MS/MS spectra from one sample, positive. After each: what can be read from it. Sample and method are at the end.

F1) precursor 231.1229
213.112	999	C11H17O4+ loss of H2O
167.107	757	C10H15O2+ loss of CH2O2 + H2O
139.112	706	C9H15O+ loss of C2H4O4
121.101	574	C9H13+ loss of C2H6O5
127.075	361	C7H11O2+ loss of C4H8O3
123.117	272	C9H15+ loss of C2H4O5
143.070	214	C7H11O3+ loss of C4H8O2
97.065	195	C6H9O+ loss of C5H10O4
95.086	179	C7H11+ loss of C4H8O5
99.080	166	C6H11O+ loss of C5H8O4
185.117	149	C10H17O3+ loss of CH2O2
157.122	146	C9H17O2+ loss of C2H2O3
149.096	114	C10H13O+ loss of CH6O4
81.070	105	C6H9+ loss of C5H10O5
97.101	100	C7H13+ loss of C4H6O5
195.102	89	C11H15O3+ loss of 2 H2O
125.060	73	C7H9O2+ loss of C4H10O3
109.065	71	C7H9O+ loss of C4H10O4
87.044	65	C4H7O2+ loss of C7H12O3
111.044	62	C6H7O2+ loss of C5H12O3
123.080	59	C8H11O+ loss of C3H8O4
126.091	57
Result: The ion is C11H19O5+. (p = 0.93). It comes off at 2.0 min.

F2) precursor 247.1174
89.060	999	C4H9O2+ loss of C7H10O4
113.060	608	C6H9O2+ loss of C5H10O4
133.086	593	C6H13O3+ loss of C5H6O3
247.117	382	C11H19O6+ (precursor)
159.065	339	C7H11O4+ loss of C4H8O2
81.045	58
123.117	34
81.070	31
98.096	30
141.091	27
116.107	26
107.070	26
102.091	24
111.080	23
87.044	22
203.092	21
185.081	21
Result: Best ion formula, uncertain: C11H19O6+. (p = 0.60). It comes off at 2.1 min.

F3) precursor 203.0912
143.070	999	C7H11O3+ loss of C2H4O2
97.065	810	C6H9O+ loss of C3H6O4
125.060	442	C7H9O2+ loss of C2H6O3
171.065	201	C8H11O4+ loss of CH4O
157.086	104	C8H13O3+ loss of CH2O2
113.060	80	C6H9O2+ loss of C3H6O3
79.054	57	C6H7+ loss of C3H8O5
81.070	42	C6H9+ loss of C3H6O5
109.065	40
153.055	33
129.091	32
115.075	27
185.081	27
139.075	24
83.049	23
107.049	22
129.066	22
203.092	21	C9H15O5+ (precursor)
Result: The ion is C9H15O5+. (p = 1.00). It comes off at 1.7 min.

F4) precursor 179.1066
135.080	999	C9H11O+ loss of C2H4O
179.106	302	C11H15O2+ (precursor)
107.049	203	C7H7O+ loss of C4H8O
95.049	26
Result: The ion is C11H15O2+. (p = 0.99). It comes off at 2.2 min.

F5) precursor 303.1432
89.060	999	C4H9O2+
133.086	903	C6H13O3+ loss of C8H10O4
197.081	238	C10H13O4+ loss of C4H10O3
111.044	220	C6H7O2+ loss of C8H16O5
87.044	102	C4H7O2+
303.143	64	C14H23O7+ (precursor)
125.060	62	C7H9O2+ loss of C7H14O5
169.086	36
107.070	26
Result: Best ion formula, uncertain: C14H23O7+. (p = 0.53). It comes off at 2.3 min.

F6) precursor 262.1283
245.102	999	C11H17O6+ loss of NH3
89.060	680	C4H9O2+ loss of C7H11NO4
133.086	667	C6H13O3+ loss of C5H7NO3
157.050	240	C7H9O4+ loss of C4H11NO2
111.044	161	C6H7O2+ loss of C5H13NO4
113.060	42	C6H9O2+ loss of C5H11NO4
201.076	33
129.055	24
113.023	24
Result: The ion is C11H20NO6+. (p = 0.98). It comes off at 2.0 min.

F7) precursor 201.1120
129.091	999	C7H13O2+ loss of C3H4O2
201.113	956	C10H17O4+ (precursor)
113.060	945	C6H9O2+ loss of C4H8O2
83.086	633	C6H11+ loss of C4H6O4
155.107	594	C9H15O2+ loss of CH2O2
111.080	513	C7H11O+ loss of C3H6O3
109.101	428	C8H13+ loss of C2H4O4
137.096	306	C9H13O+ loss of CH2O2 + H2O
173.117	253	C9H17O3+ loss of CO
183.102	179	C10H15O3+ loss of H2O
119.086	157	C9H11+ loss of CH6O4
95.086	109	C7H11+ loss of C3H6O4
147.117	67
139.075	61	C8H11O2+ loss of C2H6O2
91.054	45	C7H7+ loss of C3H10O4
81.070	40	C6H9+ loss of C4H8O4
93.070	39
105.070	38
141.091	35
165.128	35
165.092	31
101.024	28
Result: The ion is C10H17O4+. (p = 1.00). It comes off at 2.4 min.

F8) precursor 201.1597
143.118	999	C7H15N2O+ loss of C3H6O
201.160	789	C10H21N2O2+ (precursor)
100.112	281	C6H14N+ loss of C4H7NO2
98.096	186	C6H12N+ loss of C4H9NO2
140.143	153	C9H18N+ loss of CH3NO2
126.091	89	C7H12NO+ loss of C3H9NO
83.086	72	C6H11+ loss of C4H10N2O2
111.080	68	C7H11O+ loss of C3H10N2O
157.170	59	C9H21N2+ loss of CO2
81.070	35
184.133	29
139.075	26
114.055	24
183.149	20
Result: C10H21N2O2+; most likely C10H20N2O2 as [M+H]+. No structure assigned. (p = 0.96). It comes off at 1.6 min.
Structure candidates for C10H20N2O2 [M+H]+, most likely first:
  prop-2-enyl N-(6-aminohexyl)carbamate, C=CCOC(=O)NCCCCCCN 0.11
  other 0.89

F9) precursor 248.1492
213.112	999	C11H17O4+ loss of H2O + NH3
231.123	310	C11H19O5+ loss of NH3
167.107	280	C10H15O2+ loss of CH7NO3
139.112	200	C9H15O+ loss of C2H7NO4
127.075	174	C7H11O2+ loss of C4H11NO3
121.101	115	C9H13+ loss of C2H9NO5
185.117	62	C10H17O3+ loss of CH5NO2
123.117	60	C9H15+ loss of C2H7NO5
157.122	57	C9H17O2+ loss of C2H5NO3
99.080	53	C6H11O+ loss of C5H11NO4
95.086	43	C7H11+ loss of C4H11NO5
195.101	31
81.070	28
149.096	25
97.101	24
203.081	23
Result: C11H22NO5+; most likely C11H18O5 as [M+NH4]+. No structure assigned. (p = 0.99). It comes off at 2.0 min.

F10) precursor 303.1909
143.070	999	C7H11O3+ loss of C7H16N2O2
303.191	760	C14H27N2O5+ (precursor)
143.118	572	C7H15N2O+ loss of C7H12O4
100.112	207	C6H14N+
285.181	168	C14H25N2O4+ loss of H2O
117.139	138	C6H17N2+ loss of C8H10O5
217.155	119	C10H21N2O3+ loss of C4H6O2
87.044	103	C4H7O2+
89.060	75	C4H9O2+
197.081	62
98.096	58	C6H12N+
133.086	50	C6H13O3+ loss of C8H14N2O2
161.081	49	C7H13O4+ loss of C7H14N2O
126.091	46	C7H12NO+ loss of C7H15NO4
199.144	44	C10H19N2O2+ loss of C4H8O3
211.144	34
113.060	27
200.128	24
83.086	24
Result: C14H27N2O5+; most likely C14H26N2O5 as [M+H]+. No structure assigned. (p = 0.86). It comes off at 2.0 min.

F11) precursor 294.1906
127.075	999	C7H11O2+ loss of C6H17NO4
171.101	833
151.096	415	C6H15O4+ loss of C7H13NO2
99.080	302	C6H11O+ loss of C7H17NO5
259.154	166	C13H23O5+ loss of H2O + NH3
89.060	94	C4H9O2+
133.086	61	C6H13O3+ loss of C7H15NO3
113.060	60	C6H9O2+ loss of C7H19NO4
87.044	22
Result: C13H28NO6+; most likely C13H24O6 as [M+NH4]+. No structure assigned. (p = 0.99). It comes off at 2.4 min.
Structure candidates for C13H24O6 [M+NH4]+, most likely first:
  CC(=O)CCCCC(=O)OCCOCCOCCO (in silico) 0.17
  other 0.83

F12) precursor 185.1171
99.080	999	C6H11O+ loss of C4H6O2
185.117	182	C10H17O3+ (precursor)
167.107	105	C10H15O2+ loss of H2O
139.112	62	C9H15O+ loss of CH2O2
157.122	48	C9H17O2+ loss of CO
121.101	40	C9H13+ loss of CH2O2 + H2O
97.065	31
113.060	29
125.060	27
95.085	27
81.070	25
109.065	23
84.960	20
Result: The ion is C10H17O3+. (p = 0.99). It comes off at 1.9 min.

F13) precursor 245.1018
89.060	999	C4H9O2+ loss of C7H8O4
133.086	544	C6H13O3+ loss of C5H4O3
111.044	505	C6H7O2+ loss of C5H10O4
157.050	312	C7H9O4+ loss of C4H8O2
245.102	277	C11H17O6+ (precursor)
113.060	134	C6H9O2+ loss of C5H8O4
129.055	69	C6H9O3+ loss of C5H8O3
113.023	34
201.076	31
107.070	20
Result: Best ion formula, uncertain: C11H17O6+. (p = 0.51). It comes off at 2.0 min.

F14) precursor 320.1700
133.086	999	C6H13O3+ loss of C8H13NO4
89.060	658	C4H9O2+
303.143	372	C14H23O7+ loss of NH3
197.081	249
111.044	92	C6H7O2+
87.044	54	C4H7O2+
285.133	37
125.060	34
Result: C14H26NO7+; most likely C14H22O7 as [M+NH4]+. No structure assigned. (p = 0.97). It comes off at 2.3 min.

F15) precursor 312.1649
151.097	999	C6H15O4+ loss of C6H11NO4
89.060	615	C4H9O2+
87.044	528	C4H7O2+
133.086	470	C6H13O3+ loss of C6H13NO5
129.055	398	C6H9O3+ loss of C6H17NO5
277.128	375	C12H21O7+ loss of H2O + NH3
189.076	364
217.107	253	C10H17O5+ loss of C2H9NO3
117.055	136	C5H9O3+ loss of C7H17NO5
295.138	97	C12H23O8+ loss of NH3
171.065	97	C8H11O4+ loss of C4H15NO4
85.028	74	C4H5O2+
127.039	67	C6H7O3+ loss of C6H19NO5
235.118	65	C10H19O6+ loss of C2H7NO2
101.060	53	C5H9O2+
252.122	38
189.112	38
86.096	36
147.065	34
190.086	28
107.070	28
113.060	26
Result: C12H26NO8+; most likely C12H22O8 as [M+NH4]+. No structure assigned. (p = 0.99). It comes off at 1.7 min.

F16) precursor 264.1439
247.117	999	C11H19O6+ loss of NH3
133.086	526	C6H13O3+ loss of C5H9NO3
89.060	521	C4H9O2+ loss of C7H13NO4
113.060	202	C6H9O2+ loss of C5H13NO4
159.065	170	C7H11O4+ loss of C4H11NO2
229.107	55	C11H17O5+ loss of H2O + NH3
201.112	35
203.091	26
102.091	25
157.086	20
Result: The ion is C11H22NO6+. (p = 0.97). It comes off at 2.1 min.

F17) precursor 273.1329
167.070	999	C9H11O3+ loss of C4H10O3
113.060	653	C6H9O2+ loss of C7H12O4
123.044	409	C7H7O2+ loss of C6H14O4
143.118	148
89.060	89	C4H9O2+ loss of C9H12O4
133.086	60	C6H13O3+ loss of C7H8O3
273.136	59	C13H21O6+ (precursor)
185.081	43	C9H13O4+ loss of C4H8O2
187.144	39
139.075	37
97.065	36
95.086	35
131.070	34
157.086	33
170.118	29
111.080	24
100.112	23
87.044	20
Result: Best ion formula, uncertain: C13H21O6+. (p = 0.84). It comes off at 2.2 min.

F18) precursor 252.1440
101.060	999	C5H9O2+ loss of C5H13NO4
189.112	731	C9H17O4+ loss of CH5NO2
129.055	509	C6H9O3+ loss of C4H13NO3
87.044	443	C4H7O2+ loss of C6H15NO4
89.060	140	C4H9O2+ loss of C6H13NO4
171.102	123	C9H15O3+ loss of CH7NO3
131.070	119	C6H11O3+ loss of C4H11NO3
133.086	78	C6H13O3+ loss of C4H9NO3
207.123	62	C9H19O5+ loss of CH3NO
193.133	38
103.075	34
145.086	26
85.029	24
136.076	24
151.096	24
83.049	21
127.075	20
Result: The ion is C10H22NO6+. (p = 1.00). It comes off at 1.7 min.

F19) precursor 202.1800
202.180	999	C11H24NO2+ (precursor)
142.159	579	C9H20N+ loss of C2H4O2
100.112	176	C6H14N+ loss of C5H10O2
102.091	45	C5H12NO+ loss of C6H12O
86.096	30	C5H12N+ loss of C6H12O2
116.070	22
146.118	12
Result: C11H24NO2+; most likely C11H23NO2 as [M+H]+. No structure assigned. Likely class: Carboxylic acids and derivatives. (p = 0.98). It comes off at 1.7 min.

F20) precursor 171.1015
171.102	999	C9H15O3+ (precursor)
87.044	215	C4H7O2+ loss of C5H8O
113.060	115	C6H9O2+ loss of C3H6O
85.065	92	C5H9O+ loss of C4H6O2
127.075	32	C7H11O2+ loss of C2H4O
89.071	28
153.091	26	C9H13O2+ loss of H2O
125.096	25	C8H13O+ loss of CH2O2
109.065	19	C7H9O+ loss of C2H6O2
107.085	18	C8H11+ loss of CH2O2 + H2O
99.080	17	C6H11O+ loss of C3H4O2
129.091	15	C7H13O2+ loss of C2H2O
86.096	14
111.080	11	C7H11O+ loss of C2H4O2
145.058	10
111.044	10	C6H7O2+ loss of C3H8O
111.026	9
84.045	9
126.055	9
93.070	8
83.086	7
97.065	7
Result: The ion is C9H15O3+. (p = 0.99). It comes off at 1.8 min.

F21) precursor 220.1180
171.065	999	C8H11O4+ loss of CH7NO
143.070	922	C7H11O3+ loss of C2H7NO2
203.091	574	C9H15O5+ loss of NH3
125.060	325	C7H9O2+ loss of C2H9NO3
97.065	264	C6H9O+ loss of C3H9NO4
113.060	64	C6H9O2+ loss of C3H9NO3
157.086	50	C8H13O3+ loss of CH5NO2
153.055	40	C8H9O3+ loss of CH9NO2
109.065	34
185.081	34
189.076	28
99.044	26
114.063	22
127.075	21
81.070	21
Result: C9H18NO5+; most likely C9H14O5 as [M+NH4]+. No structure assigned. (p = 0.99). It comes off at 1.7 min.

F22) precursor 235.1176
101.060	999	C5H9O2+ loss of C5H10O4
129.055	575	C6H9O3+ loss of C4H10O3
87.044	398	C4H7O2+ loss of C6H12O4
89.060	154	C4H9O2+ loss of C6H10O4
189.112	128	C9H17O4+ loss of CH2O2
131.070	68	C6H11O3+ loss of C4H8O3
171.101	46	C9H15O3+ loss of CH2O2 + H2O
133.086	43	C6H13O3+ loss of C4H6O3
83.049	26
235.118	23	C10H19O6+ (precursor)
Result: The ion is C10H19O6+. (p = 1.00). It comes off at 1.6 min.

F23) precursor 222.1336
113.060	999	C6H9O2+ loss of C3H11NO3
87.044	382	C4H7O2+ loss of C5H13NO3
173.081	73	C8H13O4+ loss of CH7NO
187.094	43
186.085	27
Result: The ion is C9H20NO5+. (p = 0.93). It comes off at 2.2 min.
Structure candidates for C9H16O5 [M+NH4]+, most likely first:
  dimethyl 2-hydroxy-2-propan-2-ylbutanedioate, COC(=O)CC(O)(C(=O)OC)C(C)C 0.06
  COC(=O)CCC(O)C(C)OC(C)=O (in silico) 0.04
  other 0.90

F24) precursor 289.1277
183.065	999	C9H11O4+ loss of C4H10O3
111.044	280	C6H7O2+ loss of C7H14O5
155.070	232	C8H11O3+ loss of C5H10O4
89.060	180	C4H9O2+
133.086	68	C6H13O3+ loss of C7H8O4
245.102	67	C11H17O6+ loss of C2H4O
289.129	65	C13H21O7+ (precursor)
139.039	61	C7H7O3+ loss of C6H14O4
111.080	49	C7H11O+ loss of C6H10O6
113.060	46	C6H9O2+ loss of C7H12O5
151.097	41	C6H15O4+ loss of C7H6O3
157.050	38
95.086	35
145.049	34
99.044	31
189.076	31
139.075	29
243.123	28
271.116	25
201.076	25
227.092	23
83.049	22
Result: The ion is C13H21O7+. (p = 0.94). It comes off at 2.2 min.

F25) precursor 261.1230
120.081	999	C8H10N+ loss of C6H7NO3
261.123	743	C14H17N2O3+ (precursor)
86.060	276
114.055	169	C5H8NO2+ loss of C9H9NO
233.128	65	C13H17N2O2+ loss of CO
170.069	60
170.096	21
131.049	20	C9H7O+ loss of C5H10N2O2
Result: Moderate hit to cyclo(Phe-4-Hyp), C1C(O)CC2C(=O)NC(Cc3ccccc3)C(=O)N12; C14H16N2O3 as [M+H]+. The formula is firmer than the structure. Belongs to Carboxylic acids and derivatives. It comes off at 1.9 min.

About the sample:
Organism: Homo sapiens
Instrument: Q Exactive
Run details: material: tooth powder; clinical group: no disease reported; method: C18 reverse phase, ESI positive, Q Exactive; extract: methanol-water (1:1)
Study: phase2 1000 teeth
